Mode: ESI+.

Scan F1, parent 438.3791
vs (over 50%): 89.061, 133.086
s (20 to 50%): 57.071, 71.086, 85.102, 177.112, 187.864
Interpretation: Likely formula C23H48O6 ([M+NH4]+, ion C23H52NO6+). Class: Organooxygen compounds. (p = 0.94). Elutes at 269 s. CE 30.
Candidates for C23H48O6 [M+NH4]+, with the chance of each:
- 2-[2-[2-[2-(2-tridecoxyethoxy)ethoxy]ethoxy]ethoxy]ethanol, CCCCCCCCCCCCCOCCOCCOCCOCCOCCO (28%)
- other (72%)
Peaks:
- 85.102: C6H13+
- 71.086: C5H11+
- 57.071: C4H9+

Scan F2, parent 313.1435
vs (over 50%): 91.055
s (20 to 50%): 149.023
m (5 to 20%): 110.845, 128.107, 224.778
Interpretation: Benzyl butyl phthalate, CCCCOC(=O)c1ccccc1C(=O)OCc1ccccc1 or a close isomer (C19H20O4, [M+H]+). (p = 0.92). Elutes at 270 s. CE 30.
Candidates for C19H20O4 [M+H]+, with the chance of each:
- Benzyl butyl phthalate, CCCCOC(=O)c1ccccc1C(=O)OCc1ccccc1 (92%)
- other (8%)
Peaks:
- 149.023: C8H5O3+ loss of C11H16O
- 91.055: C7H7+

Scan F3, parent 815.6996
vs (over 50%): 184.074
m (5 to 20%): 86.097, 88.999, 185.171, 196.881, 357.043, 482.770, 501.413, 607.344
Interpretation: sphingomyelin; SM 42:1;O2; C47H95N2O6P; [M+H]+. Elutes at 271 s. CE 30.
Peaks:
- 184.074: C5H15NO4P+
- 86.097: C5H12N+

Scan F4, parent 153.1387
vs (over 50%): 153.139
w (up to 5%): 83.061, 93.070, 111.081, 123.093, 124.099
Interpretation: Ion formula C9H17N2+; adduct and structure open. (p = 0.97). Elutes at 272 s. CE 30.
Peaks:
- 153.139: precursor
- 123.093: C7H11N2+ loss of C2H6
- 93.070: C7H9+ loss of C2H8N2
- 83.061: C4H7N2+ loss of C5H10

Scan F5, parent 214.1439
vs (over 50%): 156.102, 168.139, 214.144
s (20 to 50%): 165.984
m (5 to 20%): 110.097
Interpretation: Ion formula C11H20NO3+; adduct and structure open. (p = 0.98). Elutes at 272 s. CE 30.
Peaks:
- 214.144: precursor
- 168.139: C10H18NO+ loss of CH2O2
- 156.102: C8H14NO2+ loss of C3H6O
- 110.097: C7H12N+ loss of C4H8O3

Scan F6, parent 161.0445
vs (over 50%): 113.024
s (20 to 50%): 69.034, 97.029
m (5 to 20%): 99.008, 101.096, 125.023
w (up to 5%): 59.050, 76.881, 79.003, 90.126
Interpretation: Ion formula probably C6H9O5+. (p = 0.88). Elutes at 273 s. CE 30.
Peaks:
- 125.023: C6H5O3+ loss of 2 H2O
- 113.024: C5H5O3+ loss of CH4O2
- 99.008: C4H3O3+ loss of C2H6O2
- 97.029: C5H5O2+ loss of CH2O2 + H2O
- 69.034: C4H5O+ loss of C2H4O4
- 59.050: C3H7O+ loss of C3H2O4

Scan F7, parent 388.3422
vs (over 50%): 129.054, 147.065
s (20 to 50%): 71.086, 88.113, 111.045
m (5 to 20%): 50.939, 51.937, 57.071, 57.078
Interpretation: Ion formula C22H46NO4+; adduct and structure open. (p = 1.00). Elutes at 274 s. CE 30.
Peaks:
- 147.065: C6H11O4+
- 129.054: C6H9O3+
- 111.045: C6H7O2+
- 71.086: C5H11+
- 57.071: C4H9+

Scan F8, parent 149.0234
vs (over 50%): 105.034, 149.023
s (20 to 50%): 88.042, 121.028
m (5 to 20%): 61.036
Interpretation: Ion formula C8H5O3+; adduct and structure open. May be an in-source fragment. (p = 0.94). Elutes at 275 s. CE 30.
Peaks:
- 149.023: precursor
- 121.028: C7H5O2+ loss of CO
- 105.034: C7H5O+ loss of CO2

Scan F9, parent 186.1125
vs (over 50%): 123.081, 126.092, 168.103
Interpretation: Ion formula C9H16NO3+; adduct and structure open. (p = 0.99). Elutes at 275 s. CE 30.
Peaks:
- 168.103: C9H14NO2+ loss of H2O
- 126.092: C7H12NO+ loss of C2H4O2
- 123.081: C8H11O+ loss of CH5NO2

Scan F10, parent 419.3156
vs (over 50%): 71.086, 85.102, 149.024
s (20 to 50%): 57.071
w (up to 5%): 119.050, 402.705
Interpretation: Level 4: C26H42O4 | [M+H]+. Elutes at 275 s. CE 30.
Peaks:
- 149.024: C8H5O3+
- 119.050: C8H7O+
- 85.102: C6H13+
- 71.086: C5H11+
- 57.071: C4H9+

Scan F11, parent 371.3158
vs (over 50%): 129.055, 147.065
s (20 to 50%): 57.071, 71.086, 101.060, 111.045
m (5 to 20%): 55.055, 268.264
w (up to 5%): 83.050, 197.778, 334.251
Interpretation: Neutral formula C22H42O4 ([M+H]+); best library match Di(2-ethylhexyl) adipate, SMILES CCCCC(CC)COC(=O)CCCCC(=O)OCC(CC)CCCC. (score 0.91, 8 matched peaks). Elutes at 278 s. CE 30.
Peaks:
- 147.065: C6H11O4+
- 129.055: C6H9O3+
- 111.045: C6H7O2+
- 101.060: C5H9O2+
- 83.050: C5H7O+
- 71.086: C5H11+
- 57.071: C4H9+
- 55.055: C4H7+

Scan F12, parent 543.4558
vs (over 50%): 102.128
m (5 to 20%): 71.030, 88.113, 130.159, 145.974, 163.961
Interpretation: Ion formula C27H63N2O8+; adduct and structure open. Another ion of the same compound would help confirm this. (p = 0.93). Elutes at 280 s. CE 30.
Peaks:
- 130.159: C8H20N+
- 102.128: C6H16N+
- 88.113: C5H14N+

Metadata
Species: Homo sapiens
MS platform: Thermo Q Exactive Orbitrap
Study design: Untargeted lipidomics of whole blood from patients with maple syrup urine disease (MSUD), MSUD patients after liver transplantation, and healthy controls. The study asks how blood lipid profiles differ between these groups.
Sample metadata: extract: methanol; clinical group: healthy control; method: reversed-phase C18, positive mode; material: whole blood; sample source: Whole blood
Data set: Untargeted lipidomics characterization of blood samples from patients with maple syrup urine disease (MSUD) in comparison to healthy controls
